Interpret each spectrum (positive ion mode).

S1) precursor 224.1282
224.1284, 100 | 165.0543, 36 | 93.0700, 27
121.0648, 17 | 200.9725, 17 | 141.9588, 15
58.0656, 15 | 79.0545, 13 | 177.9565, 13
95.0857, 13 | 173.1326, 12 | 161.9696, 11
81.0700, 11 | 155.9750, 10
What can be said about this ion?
Composition C12H18NO3+; not identified further. tR 6.6 min.
Assigned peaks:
58.0656 = C3H8N+ (C9H10O3 lost)
79.0545 = C6H7+ (C6H11NO3 lost)
81.0700 = C6H9+ (C6H9NO3 lost)
93.0700 = C7H9+ (C5H9NO3 lost)
95.0857 = C7H11+ (C5H7NO3 lost)
121.0648 = C8H9O+ (C4H9NO2 lost)
165.0543 = C9H9O3+ (C3H9N lost)
224.1284 = C12H18NO3+ precursor

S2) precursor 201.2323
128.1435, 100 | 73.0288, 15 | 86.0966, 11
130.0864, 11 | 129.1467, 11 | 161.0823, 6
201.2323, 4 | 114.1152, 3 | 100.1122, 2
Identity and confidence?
C12H29N2+; most likely C12H28N2 as [M+H]+. No structure assigned. Likely class: Organonitrogen compounds. tR 7.1 min.
Structure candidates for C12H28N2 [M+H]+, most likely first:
N,N,N',N'-tetraethylbutane-1,4-diamine, CCN(CC)CCCCN(CC)CC (0.41)
none of these (0.59)
Assigned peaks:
86.0966 = C5H12N+ (C7H17N lost)
128.1435 = C8H18N+ (C4H11N lost)
201.2323 = C12H29N2+ precursor

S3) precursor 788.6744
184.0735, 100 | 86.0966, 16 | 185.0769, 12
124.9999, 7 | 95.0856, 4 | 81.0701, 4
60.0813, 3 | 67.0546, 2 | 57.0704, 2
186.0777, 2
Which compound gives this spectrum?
No confident match or formula. tR 6.8 min.

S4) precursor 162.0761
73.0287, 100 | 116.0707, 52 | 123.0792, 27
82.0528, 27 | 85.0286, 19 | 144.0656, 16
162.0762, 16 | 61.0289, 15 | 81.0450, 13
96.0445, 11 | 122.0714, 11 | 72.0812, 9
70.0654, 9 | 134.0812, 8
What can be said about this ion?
Composition C6H12NO4+; not identified further. tR 7.0 min.
Assigned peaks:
61.0289 = C2H5O2+ (C4H7NO2 lost)
70.0654 = C4H8N+ (C2H4O4 lost)
72.0812 = C4H10N+ (C2H2O4 lost)
73.0287 = C3H5O2+ (C3H7NO2 lost)
85.0286 = C4H5O2+ (C2H7NO2 lost)
96.0445 = C5H6NO+ (CH6O3 lost)
116.0707 = C5H10NO2+ (CH2O2 lost)
134.0812 = C5H12NO3+ (CO lost)
144.0656 = C6H10NO3+ (H2O lost)
162.0762 = C6H12NO4+ precursor

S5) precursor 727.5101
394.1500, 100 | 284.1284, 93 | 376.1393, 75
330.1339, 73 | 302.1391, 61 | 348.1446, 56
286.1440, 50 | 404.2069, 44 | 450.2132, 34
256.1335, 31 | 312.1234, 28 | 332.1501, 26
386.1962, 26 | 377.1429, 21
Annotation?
Unassigned. tR 7.1 min.

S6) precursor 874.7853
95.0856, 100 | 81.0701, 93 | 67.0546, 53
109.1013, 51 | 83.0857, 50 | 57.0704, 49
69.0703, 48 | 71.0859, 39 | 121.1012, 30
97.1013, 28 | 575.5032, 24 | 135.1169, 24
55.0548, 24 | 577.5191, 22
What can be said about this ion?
[M+NH4]+ of TG 52:3, C55H100O6 (rule-based lipid annotation). tR 7.2 min.
Assigned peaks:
55.0548 = C4H7+
57.0704 = C4H9+
67.0546 = C5H7+
69.0703 = C5H9+
71.0859 = C5H11+
81.0701 = C6H9+
83.0857 = C6H11+
95.0856 = C7H11+
97.1013 = C7H13+
109.1013 = C8H13+
121.1012 = C9H13+
135.1169 = C10H15+
575.5032 = C37H67O4+
577.5191 = C37H69O4+

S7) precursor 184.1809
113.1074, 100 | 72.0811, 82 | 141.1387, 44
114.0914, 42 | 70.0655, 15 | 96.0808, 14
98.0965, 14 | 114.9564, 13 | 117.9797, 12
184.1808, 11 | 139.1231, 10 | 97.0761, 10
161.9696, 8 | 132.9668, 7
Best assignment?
Composition C10H22N3+; not identified further. tR 7.2 min.
Assigned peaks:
70.0655 = C4H8N+ (C6H14N2 lost)
72.0811 = C4H10N+ (C6H12N2 lost)
96.0808 = C6H10N+ (C4H12N2 lost)
97.0761 = C5H9N2+ (C5H13N lost)
98.0965 = C6H12N+ (C4H10N2 lost)
113.1074 = C6H13N2+ (C4H9N lost)
139.1231 = C8H15N2+ (C2H7N lost)
141.1387 = C8H17N2+ (C2H5N lost)
184.1808 = C10H22N3+ precursor

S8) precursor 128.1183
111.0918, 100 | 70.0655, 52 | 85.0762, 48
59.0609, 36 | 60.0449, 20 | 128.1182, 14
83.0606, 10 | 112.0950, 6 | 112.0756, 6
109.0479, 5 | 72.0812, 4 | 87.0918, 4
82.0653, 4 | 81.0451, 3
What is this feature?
Composition C6H14N3+; not identified further. tR 7.0 min.
Structure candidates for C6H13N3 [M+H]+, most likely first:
2-(2-methyl-4,5-dihydroimidazol-1-yl)ethanamine, CC1=NCCN1CCN (0.10)
none of these (0.90)
Assigned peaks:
59.0609 = C2H7N2+ (C4H7N lost)
70.0655 = C4H8N+ (C2H6N2 lost)
72.0812 = C4H10N+ (C2H4N2 lost)
83.0606 = C4H7N2+ (C2H7N lost)
85.0762 = C4H9N2+ (C2H5N lost)
111.0918 = C6H11N2+ (NH3 lost)
128.1182 = C6H14N3+ precursor

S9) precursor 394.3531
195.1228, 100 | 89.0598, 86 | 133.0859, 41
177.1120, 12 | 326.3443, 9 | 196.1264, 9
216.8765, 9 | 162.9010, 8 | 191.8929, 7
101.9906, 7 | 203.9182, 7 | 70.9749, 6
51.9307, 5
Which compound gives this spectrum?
C21H48NO5+; most likely C21H44O5 as [M+NH4]+. No structure assigned. Likely class: Organooxygen compounds. tR 7.0 min.
Structure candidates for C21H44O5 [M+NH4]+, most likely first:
2-[2-[2-(2-tridecoxyethoxy)ethoxy]ethoxy]ethanol, CCCCCCCCCCCCCOCCOCCOCCOCCO (0.13)
2-[2-[2-(2-tridecan-7-yloxyethoxy)ethoxy]ethoxy]ethanol, CCCCCCC(CCCCCC)OCCOCCOCCOCCO (0.06)
CCCCCCCCCCCC(C)OCCOCCOCCOCCO (in silico) (0.04)
none of these (0.77)
Assigned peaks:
195.1228 = C8H19O5+ (C13H29N lost)

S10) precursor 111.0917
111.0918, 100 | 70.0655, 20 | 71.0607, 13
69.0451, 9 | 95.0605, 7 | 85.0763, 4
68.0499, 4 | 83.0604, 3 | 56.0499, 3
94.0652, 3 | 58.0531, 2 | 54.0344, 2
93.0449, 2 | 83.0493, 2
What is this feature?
Composition C6H11N2+; not identified further. tR 7.1 min.
Assigned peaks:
54.0344 = C3H4N+ (C3H7N lost)
56.0499 = C3H6N+ (C3H5N lost)
68.0499 = C4H6N+ (C2H5N lost)
69.0451 = C3H5N2+ (C3H6 lost)
70.0655 = C4H8N+ (C2H3N lost)
71.0607 = C3H7N2+ (C3H4 lost)
83.0604 = C4H7N2+ (C2H4 lost)
85.0763 = C4H9N2+ (C2H2 lost)
94.0652 = C6H8N+ (NH3 lost)
95.0605 = C5H7N2+ (CH4 lost)
111.0918 = C6H11N2+ precursor

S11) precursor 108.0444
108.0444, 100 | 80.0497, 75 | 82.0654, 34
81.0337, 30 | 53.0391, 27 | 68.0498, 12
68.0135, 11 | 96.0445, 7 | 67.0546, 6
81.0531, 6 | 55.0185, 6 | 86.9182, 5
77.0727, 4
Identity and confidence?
Composition C6H6NO+; not identified further. tR 6.6 min.
Structure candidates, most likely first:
3-amino-4-hydroxycyclohexa-2,5-dien-1-one, NC1=CC(=O)C=CC1O as [M+H-H2O]+ (0.09)
Pyridine-3-carbaldehyde, O=Cc1cccnc1 as [M+H]+ (0.05)
none of these (0.86)
Assigned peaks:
53.0391 = C4H5+ (C2HNO lost)
55.0185 = C3H3O+ (C3H3N lost)
68.0135 = C3H2NO+ (C3H4 lost)
80.0497 = C5H6N+ (CO lost)
81.0337 = C5H5O+ (HCN lost)
108.0444 = C6H6NO+ precursor

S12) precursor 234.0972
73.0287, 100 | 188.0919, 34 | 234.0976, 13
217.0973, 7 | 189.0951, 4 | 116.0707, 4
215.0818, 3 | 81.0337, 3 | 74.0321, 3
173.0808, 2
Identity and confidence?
Composition C9H16NO6+; not identified further. Likely class: Carboxylic acids and derivatives. tR 6.7 min.
Structure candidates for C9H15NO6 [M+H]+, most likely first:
2-[bis(2-formyloxyethyl)amino]ethyl formate, O=COCCN(CCOC=O)CCOC=O (0.42)
3-[bis(2-formyloxyethyl)amino]propanoic acid, O=COCCN(CCOC=O)CCC(=O)O (0.05)
3-[bis(2-carboxyethyl)amino]propanoic acid, O=C(O)CCN(CCC(=O)O)CCC(=O)O (0.04)
none of these (0.49)
Assigned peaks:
73.0287 = C3H5O2+ (C6H11NO4 lost)
116.0707 = C5H10NO2+ (C4H6O4 lost)
188.0919 = C8H14NO4+ (CH2O2 lost)
234.0976 = C9H16NO6+ precursor

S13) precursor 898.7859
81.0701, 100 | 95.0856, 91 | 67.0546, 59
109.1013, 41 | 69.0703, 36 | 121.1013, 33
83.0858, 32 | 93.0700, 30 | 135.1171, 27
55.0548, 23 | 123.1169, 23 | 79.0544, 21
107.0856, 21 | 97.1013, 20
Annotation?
C57H104NO6+; most likely C57H100O6 as [M+NH4]+. No structure assigned. tR 6.9 min.
Assigned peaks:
55.0548 = C4H7+
67.0546 = C5H7+
69.0703 = C5H9+
79.0544 = C6H7+
81.0701 = C6H9+
83.0858 = C6H11+
93.0700 = C7H9+
95.0856 = C7H11+
97.1013 = C7H13+
107.0856 = C8H11+
109.1013 = C8H13+
121.1013 = C9H13+
123.1169 = C9H15+
135.1171 = C10H15+

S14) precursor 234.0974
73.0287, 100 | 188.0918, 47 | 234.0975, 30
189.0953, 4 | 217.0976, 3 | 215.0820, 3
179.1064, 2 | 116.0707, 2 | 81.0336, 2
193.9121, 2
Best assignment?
Composition C9H16NO6+; not identified further. Likely class: Carboxylic acids and derivatives. tR 7.1 min.
Structure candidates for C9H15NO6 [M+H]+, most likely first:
2-[bis(2-formyloxyethyl)amino]ethyl formate, O=COCCN(CCOC=O)CCOC=O (0.42)
3-[bis(2-formyloxyethyl)amino]propanoic acid, O=COCCN(CCOC=O)CCC(=O)O (0.05)
3-[bis(2-carboxyethyl)amino]propanoic acid, O=C(O)CCN(CCC(=O)O)CCC(=O)O (0.04)
none of these (0.49)
Assigned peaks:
73.0287 = C3H5O2+ (C6H11NO4 lost)
188.0918 = C8H14NO4+ (CH2O2 lost)
234.0975 = C9H16NO6+ precursor

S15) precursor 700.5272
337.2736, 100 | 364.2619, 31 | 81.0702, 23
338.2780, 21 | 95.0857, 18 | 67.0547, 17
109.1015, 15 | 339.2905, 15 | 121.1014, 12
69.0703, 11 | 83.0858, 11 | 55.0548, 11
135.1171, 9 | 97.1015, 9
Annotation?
Composition C39H75NO7P+; not identified further. tR 6.6 min.
Assigned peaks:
55.0548 = C4H7+
67.0547 = C5H7+
69.0703 = C5H9+
81.0702 = C6H9+
83.0858 = C6H11+
95.0857 = C7H11+
97.1015 = C7H13+
109.1015 = C8H13+
121.1014 = C9H13+
135.1171 = C10H15+
337.2736 = C21H37O3+
339.2905 = C21H39O3+
364.2619 = C18H39NO4P+

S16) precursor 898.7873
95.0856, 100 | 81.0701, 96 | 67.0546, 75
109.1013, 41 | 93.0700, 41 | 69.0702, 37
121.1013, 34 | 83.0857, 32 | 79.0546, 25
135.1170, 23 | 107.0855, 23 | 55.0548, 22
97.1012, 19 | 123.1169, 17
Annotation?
C57H104NO6+; most likely C57H100O6 as [M+NH4]+. No structure assigned. Likely class: Glycerolipids. tR 6.7 min.
Assigned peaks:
55.0548 = C4H7+
67.0546 = C5H7+
69.0702 = C5H9+
79.0546 = C6H7+
81.0701 = C6H9+
83.0857 = C6H11+
93.0700 = C7H9+
95.0856 = C7H11+
97.1012 = C7H13+
107.0855 = C8H11+
109.1013 = C8H13+
121.1013 = C9H13+
123.1169 = C9H15+
135.1170 = C10H15+

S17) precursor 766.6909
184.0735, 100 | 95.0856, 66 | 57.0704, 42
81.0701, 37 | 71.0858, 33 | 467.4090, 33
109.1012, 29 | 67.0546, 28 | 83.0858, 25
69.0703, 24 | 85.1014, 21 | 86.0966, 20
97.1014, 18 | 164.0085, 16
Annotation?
The ion is best explained as C47H92NO6+. tR 6.9 min.
Assigned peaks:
57.0704 = C4H9+
67.0546 = C5H7+
69.0703 = C5H9+
71.0858 = C5H11+
81.0701 = C6H9+
83.0858 = C6H11+
85.1014 = C6H13+
86.0966 = C5H12N+
95.0856 = C7H11+
97.1014 = C7H13+
109.1012 = C8H13+
184.0735 = C9H12O4+•
467.4090 = C29H55O4+

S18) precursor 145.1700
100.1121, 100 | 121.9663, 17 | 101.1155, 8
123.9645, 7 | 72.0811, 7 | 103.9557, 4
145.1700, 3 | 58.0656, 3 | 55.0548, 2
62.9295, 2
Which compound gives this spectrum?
C8H21N2+; most likely C8H20N2 as [M+H]+. No structure assigned. tR 6.6 min.
Structure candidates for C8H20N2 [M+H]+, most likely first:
N,N'-diethylbutane-1,4-diamine, CCNCCCCNCC (0.32)
none of these (0.68)
Assigned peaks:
72.0811 = C4H10N+ (C4H11N lost)
100.1121 = C6H14N+ (C2H7N lost)
145.1700 = C8H21N2+ precursor

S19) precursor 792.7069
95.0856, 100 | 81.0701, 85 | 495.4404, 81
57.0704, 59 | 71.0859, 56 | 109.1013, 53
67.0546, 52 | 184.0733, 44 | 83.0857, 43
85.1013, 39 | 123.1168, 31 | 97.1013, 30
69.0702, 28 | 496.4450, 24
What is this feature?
[M+NH4]+ of TG 46:2, C49H90O6 (rule-based lipid annotation). tR 7.1 min.
Assigned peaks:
57.0704 = C4H9+
67.0546 = C5H7+
69.0702 = C5H9+
71.0859 = C5H11+
81.0701 = C6H9+
83.0857 = C6H11+
85.1013 = C6H13+
95.0856 = C7H11+
97.1013 = C7H13+
109.1013 = C8H13+
123.1168 = C9H15+
495.4404 = C31H59O4+

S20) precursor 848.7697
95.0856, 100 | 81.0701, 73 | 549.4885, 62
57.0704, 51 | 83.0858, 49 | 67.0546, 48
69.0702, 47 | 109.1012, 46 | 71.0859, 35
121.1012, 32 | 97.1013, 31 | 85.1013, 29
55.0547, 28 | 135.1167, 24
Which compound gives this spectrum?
Composition C53H102NO6+; not identified further. Likely class: Glycerolipids. tR 6.8 min.
Assigned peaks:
55.0547 = C4H7+
57.0704 = C4H9+
67.0546 = C5H7+
69.0702 = C5H9+
71.0859 = C5H11+
81.0701 = C6H9+
83.0858 = C6H11+
85.1013 = C6H13+
95.0856 = C7H11+
97.1013 = C7H13+
109.1012 = C8H13+
121.1012 = C9H13+
135.1167 = C10H15+
549.4885 = C35H65O4+

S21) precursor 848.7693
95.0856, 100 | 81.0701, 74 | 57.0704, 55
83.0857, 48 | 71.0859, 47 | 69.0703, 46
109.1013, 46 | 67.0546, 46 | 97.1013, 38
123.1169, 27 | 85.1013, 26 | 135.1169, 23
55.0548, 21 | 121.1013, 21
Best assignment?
Lipid: TG 50:2 (C53H98O6, [M+NH4]+). tR 7.2 min.
Assigned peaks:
55.0548 = C4H7+
57.0704 = C4H9+
67.0546 = C5H7+
69.0703 = C5H9+
71.0859 = C5H11+
81.0701 = C6H9+
83.0857 = C6H11+
85.1013 = C6H13+
95.0856 = C7H11+
97.1013 = C7H13+
109.1013 = C8H13+
121.1013 = C9H13+
123.1169 = C9H15+
135.1169 = C10H15+

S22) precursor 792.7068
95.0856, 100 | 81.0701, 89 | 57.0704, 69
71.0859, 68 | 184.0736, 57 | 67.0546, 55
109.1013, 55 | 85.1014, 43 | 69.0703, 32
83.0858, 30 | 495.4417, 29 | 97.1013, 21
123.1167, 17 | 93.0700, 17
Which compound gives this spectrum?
Level 4: C49H94NO6+. tR 6.9 min.
Assigned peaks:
57.0704 = C4H9+
67.0546 = C5H7+
69.0703 = C5H9+
71.0859 = C5H11+
81.0701 = C6H9+
83.0858 = C6H11+
85.1014 = C6H13+
93.0700 = C7H9+
95.0856 = C7H11+
97.1013 = C7H13+
109.1013 = C8H13+
123.1167 = C9H15+
184.0736 = C9H12O4+•
495.4417 = C31H59O4+

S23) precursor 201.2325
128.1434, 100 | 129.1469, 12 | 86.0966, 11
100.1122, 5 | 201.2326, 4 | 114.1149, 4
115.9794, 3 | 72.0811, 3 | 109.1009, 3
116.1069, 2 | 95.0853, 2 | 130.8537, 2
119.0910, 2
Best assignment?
C12H29N2+; most likely C12H28N2 as [M+H]+. No structure assigned. Likely class: Organonitrogen compounds. tR 6.6 min.
Structure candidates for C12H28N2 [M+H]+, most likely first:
N,N,N',N'-tetraethylbutane-1,4-diamine, CCN(CC)CCCCN(CC)CC (0.23)
none of these (0.77)
Assigned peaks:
86.0966 = C5H12N+ (C7H17N lost)
100.1122 = C6H14N+ (C6H15N lost)
128.1434 = C8H18N+ (C4H11N lost)
201.2326 = C12H29N2+ precursor

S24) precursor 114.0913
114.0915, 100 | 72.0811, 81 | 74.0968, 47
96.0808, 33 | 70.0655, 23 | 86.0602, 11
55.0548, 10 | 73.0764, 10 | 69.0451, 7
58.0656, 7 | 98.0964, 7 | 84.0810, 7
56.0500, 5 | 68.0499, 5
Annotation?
Composition C6H12NO+; not identified further. tR 6.7 min.
Assigned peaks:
55.0548 = C4H7+ (C2H5NO lost)
56.0500 = C3H6N+ (C3H6O lost)
58.0656 = C3H8N+ (C3H4O lost)
68.0499 = C4H6N+ (C2H6O lost)
70.0655 = C4H8N+ (C2H4O lost)
72.0811 = C4H10N+ (C2H2O lost)
84.0810 = C5H10N+ (CH2O lost)
86.0602 = C4H8NO+ (C2H4 lost)
96.0808 = C6H10N+ (H2O lost)
114.0915 = C6H12NO+ precursor

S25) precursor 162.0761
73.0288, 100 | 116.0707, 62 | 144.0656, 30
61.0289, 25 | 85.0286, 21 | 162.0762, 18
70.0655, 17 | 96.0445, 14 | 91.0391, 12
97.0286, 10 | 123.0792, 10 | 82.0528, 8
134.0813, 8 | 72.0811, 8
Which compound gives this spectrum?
Composition C6H12NO4+; not identified further. tR 6.8 min.
Assigned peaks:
61.0289 = C2H5O2+ (C4H7NO2 lost)
70.0655 = C4H8N+ (C2H4O4 lost)
72.0811 = C4H10N+ (C2H2O4 lost)
73.0288 = C3H5O2+ (C3H7NO2 lost)
85.0286 = C4H5O2+ (C2H7NO2 lost)
91.0391 = C3H7O3+ (C3H5NO lost)
96.0445 = C5H6NO+ (CH6O3 lost)
97.0286 = C5H5O2+ (CH7NO2 lost)
116.0707 = C5H10NO2+ (CH2O2 lost)
134.0813 = C5H12NO3+ (CO lost)
144.0656 = C6H10NO3+ (H2O lost)
162.0762 = C6H12NO4+ precursor

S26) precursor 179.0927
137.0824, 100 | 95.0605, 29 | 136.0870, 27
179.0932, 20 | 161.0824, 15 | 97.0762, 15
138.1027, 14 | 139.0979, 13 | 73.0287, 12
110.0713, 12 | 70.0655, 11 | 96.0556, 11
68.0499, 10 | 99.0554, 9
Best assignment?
Composition C8H11N4O+; not identified further. tR 7.2 min.
Assigned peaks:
68.0499 = C4H6N+ (C4H5N3O lost)
70.0655 = C4H8N+ (C4H3N3O lost)
95.0605 = C5H7N2+ (C3H4N2O lost)
96.0556 = C4H6N3+ (C4H5NO lost)
97.0762 = C5H9N2+ (C3H2N2O lost)
99.0554 = C4H7N2O+ (C4H4N2 lost)
110.0713 = C5H8N3+ (C3H3NO lost)
136.0870 = C7H10N3+ (HNCO lost)
137.0824 = C6H9N4+ (C2H2O lost)
161.0824 = C8H9N4+ (H2O lost)
179.0932 = C8H11N4O+ precursor

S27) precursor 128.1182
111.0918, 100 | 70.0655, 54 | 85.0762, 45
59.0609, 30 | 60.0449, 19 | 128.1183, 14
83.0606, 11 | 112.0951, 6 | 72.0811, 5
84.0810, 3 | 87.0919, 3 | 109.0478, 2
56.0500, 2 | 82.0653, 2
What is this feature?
Composition C6H14N3+; not identified further. tR 7.2 min.
Structure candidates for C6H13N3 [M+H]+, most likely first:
2-(2-methyl-4,5-dihydroimidazol-1-yl)ethanamine, CC1=NCCN1CCN (0.10)
none of these (0.90)
Assigned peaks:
59.0609 = C2H7N2+ (C4H7N lost)
70.0655 = C4H8N+ (C2H6N2 lost)
72.0811 = C4H10N+ (C2H4N2 lost)
83.0606 = C4H7N2+ (C2H7N lost)
85.0762 = C4H9N2+ (C2H5N lost)
111.0918 = C6H11N2+ (NH3 lost)
128.1183 = C6H14N3+ precursor

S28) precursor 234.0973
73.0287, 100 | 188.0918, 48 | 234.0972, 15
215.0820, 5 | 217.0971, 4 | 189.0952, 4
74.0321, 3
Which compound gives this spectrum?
Composition C9H16NO6+; not identified further. Likely class: Carboxylic acids and derivatives. tR 6.9 min.
Structure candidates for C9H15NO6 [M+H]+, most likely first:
2-[bis(2-formyloxyethyl)amino]ethyl formate, O=COCCN(CCOC=O)CCOC=O (0.42)
3-[bis(2-formyloxyethyl)amino]propanoic acid, O=COCCN(CCOC=O)CCC(=O)O (0.05)
3-[bis(2-carboxyethyl)amino]propanoic acid, O=C(O)CCN(CCC(=O)O)CCC(=O)O (0.04)
none of these (0.49)
Assigned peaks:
73.0287 = C3H5O2+ (C6H11NO4 lost)
188.0918 = C8H14NO4+ (CH2O2 lost)
234.0972 = C9H16NO6+ precursor

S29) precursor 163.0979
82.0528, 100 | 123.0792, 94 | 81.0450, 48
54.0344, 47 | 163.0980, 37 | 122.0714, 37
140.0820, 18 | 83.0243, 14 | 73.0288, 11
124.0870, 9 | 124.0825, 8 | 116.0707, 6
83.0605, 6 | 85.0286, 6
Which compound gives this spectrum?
Composition C8H11N4+; not identified further. tR 7.2 min.
Assigned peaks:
54.0344 = C3H4N+ (C5H7N3 lost)
81.0450 = C4H5N2+ (C4H6N2 lost)
83.0605 = C4H7N2+ (C4H4N2 lost)
122.0714 = C6H8N3+ (C2H3N lost)
123.0792 = C6H9N3+•
124.0870 = C6H10N3+ (C2HN lost)
163.0980 = C8H11N4+ precursor

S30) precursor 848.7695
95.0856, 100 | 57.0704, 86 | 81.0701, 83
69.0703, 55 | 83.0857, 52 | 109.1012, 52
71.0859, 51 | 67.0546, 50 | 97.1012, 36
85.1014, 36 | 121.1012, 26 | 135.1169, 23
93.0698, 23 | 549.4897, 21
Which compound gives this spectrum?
Best ion formula, uncertain: C53H102NO6+. tR 7.0 min.
Assigned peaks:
57.0704 = C4H9+
67.0546 = C5H7+
69.0703 = C5H9+
71.0859 = C5H11+
81.0701 = C6H9+
83.0857 = C6H11+
85.1014 = C6H13+
93.0698 = C7H9+
95.0856 = C7H11+
97.1012 = C7H13+
109.1012 = C8H13+
121.1012 = C9H13+
135.1169 = C10H15+
549.4897 = C35H65O4+

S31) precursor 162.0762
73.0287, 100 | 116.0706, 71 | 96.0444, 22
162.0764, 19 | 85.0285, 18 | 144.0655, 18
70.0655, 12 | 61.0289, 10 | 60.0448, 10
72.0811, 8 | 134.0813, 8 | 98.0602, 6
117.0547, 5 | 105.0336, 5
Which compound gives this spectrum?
Composition C6H12NO4+; not identified further. tR 6.5 min.
Assigned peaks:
60.0448 = C2H6NO+ (C4H6O3 lost)
61.0289 = C2H5O2+ (C4H7NO2 lost)
70.0655 = C4H8N+ (C2H4O4 lost)
72.0811 = C4H10N+ (C2H2O4 lost)
73.0287 = C3H5O2+ (C3H7NO2 lost)
85.0285 = C4H5O2+ (C2H7NO2 lost)
96.0444 = C5H6NO+ (CH6O3 lost)
98.0602 = C5H8NO+ (CH2O2 + H2O lost)
116.0706 = C5H10NO2+ (CH2O2 lost)
117.0547 = C5H9O3+ (CH3NO lost)
134.0813 = C5H12NO3+ (CO lost)
144.0655 = C6H10NO3+ (H2O lost)
162.0764 = C6H12NO4+ precursor

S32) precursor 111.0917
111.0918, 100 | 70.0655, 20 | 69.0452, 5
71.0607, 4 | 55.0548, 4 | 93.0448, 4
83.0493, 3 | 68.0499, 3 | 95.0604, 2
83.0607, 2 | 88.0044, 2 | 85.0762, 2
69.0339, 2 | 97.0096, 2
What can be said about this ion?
Composition C6H11N2+; not identified further. tR 7.0 min.
Assigned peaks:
55.0548 = C4H7+ (C2H4N2 lost)
68.0499 = C4H6N+ (C2H5N lost)
69.0452 = C3H5N2+ (C3H6 lost)
70.0655 = C4H8N+ (C2H3N lost)
71.0607 = C3H7N2+ (C3H4 lost)
83.0607 = C4H7N2+ (C2H4 lost)
85.0762 = C4H9N2+ (C2H2 lost)
95.0604 = C5H7N2+ (CH4 lost)
111.0918 = C6H11N2+ precursor

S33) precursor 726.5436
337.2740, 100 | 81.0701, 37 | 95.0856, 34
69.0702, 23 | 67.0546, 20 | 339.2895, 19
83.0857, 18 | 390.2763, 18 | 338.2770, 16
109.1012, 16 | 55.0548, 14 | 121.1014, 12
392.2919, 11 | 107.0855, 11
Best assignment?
Composition C41H77NO7P+; not identified further. Likely class: Glycerophospholipids. tR 7.1 min.
Assigned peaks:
55.0548 = C4H7+
67.0546 = C5H7+
69.0702 = C5H9+
81.0701 = C6H9+
83.0857 = C6H11+
95.0856 = C7H11+
107.0855 = C8H11+
109.1012 = C8H13+
121.1014 = C9H13+
337.2740 = C21H37O3+
339.2895 = C21H39O3+
390.2763 = C20H41NO4P+
392.2919 = C20H43NO4P+

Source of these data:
Sample origin: Homo sapiens
Instrument: Q Exactive
Run details: material: human milk
